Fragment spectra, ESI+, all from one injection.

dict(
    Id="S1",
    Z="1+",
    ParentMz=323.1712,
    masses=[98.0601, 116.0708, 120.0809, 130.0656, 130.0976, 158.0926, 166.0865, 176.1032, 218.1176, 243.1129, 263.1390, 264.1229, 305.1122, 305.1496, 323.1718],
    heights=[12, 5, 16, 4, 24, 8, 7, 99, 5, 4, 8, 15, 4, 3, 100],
    label=["C5H8NO+", "C5H10NO2+", "C8H10N+", "C9H8N+", "C5H12N3O+", "C6H12N3O2+", "C9H12NO2+", "C6H14N3O3+", "C13H16NO2+", "C14H15N2O2+ (loss of CH8N2O2)", "C14H19N2O3+ (loss of CH4N2O)", "C14H18NO4+ (loss of CH5N3)", "", "", "C15H23N4O4+ precursor"]
)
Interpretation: Formula C15H22N4O4 ([M+H]+), rings plus double bonds: 7. No structure assigned. Eluted at 3.4 min.

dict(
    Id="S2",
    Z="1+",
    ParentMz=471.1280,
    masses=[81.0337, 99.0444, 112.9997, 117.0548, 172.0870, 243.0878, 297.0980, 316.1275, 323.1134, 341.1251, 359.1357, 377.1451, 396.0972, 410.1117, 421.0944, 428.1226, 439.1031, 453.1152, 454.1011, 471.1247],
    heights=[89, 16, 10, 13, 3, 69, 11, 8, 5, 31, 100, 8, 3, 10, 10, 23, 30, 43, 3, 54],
    label=["C5H5O+", "C5H7O2+", "CH6O4P+", "C5H9O3+", "C10H10N3+", "C12H11N4O2+", "", "", "", "C17H17N4O4+", "C17H19N4O5+", "C17H21N4O6+ (loss of CH3O3P)", "", "C17H21N3O7P+ (loss of CH3NO2)", "", "C17H23N3O8P+ (loss of HNCO)", "C17H20N4O8P+ (loss of CH4O)", "", "", "C18H24N4O9P+ precursor"]
)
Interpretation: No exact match. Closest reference: flavin mononucleotide, Cc1cc2nc3c(=O)[nH]c(=O)nc-3n(CC(O)C(O)C(O)COP(=O)(O)O)c2cc1C ([M+H]+ 457.1119), shifted by +14.0157 (+CH2). 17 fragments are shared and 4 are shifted. So [M+H]+ of C18H23N4O9P. Treat the relationship as a lead only. Eluted at 3.4 min.

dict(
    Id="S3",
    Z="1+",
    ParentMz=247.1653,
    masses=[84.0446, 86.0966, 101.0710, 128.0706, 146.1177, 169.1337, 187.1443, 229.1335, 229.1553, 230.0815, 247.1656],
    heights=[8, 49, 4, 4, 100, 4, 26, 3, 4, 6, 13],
    label=["C4H6NO+", "C5H12N+", "C4H9N2O+", "", "C7H16NO2+", "C9H17N2O+ (loss of C2H6O3)", "C9H19N2O2+ (loss of C2H4O2)", "", "C11H21N2O3+ (loss of H2O)", "", "C11H23N2O4+ precursor"]
)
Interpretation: Ion C11H23N2O4+, likely [M+H]+ of C11H22N2O4; structure open. Likely class: Carboxylic acids and derivatives. Eluted at 3.5 min.
Ranked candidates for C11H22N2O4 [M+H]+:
  CCC(C)C(NC(=O)C(N)C(C)O)C(=O)OC (in silico) (0.07)
  COC(=O)C(CC(C)C)NC(=O)C(N)C(C)O (in silico) (0.06)
  something else (0.87)

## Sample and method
Species: Pseudo-nitzschia hasleana
MS platform: Q-Exactive
Extract: unfiltered
Material: culture dissolved organic matter
Title: Pseudonitzschia Metabolomes
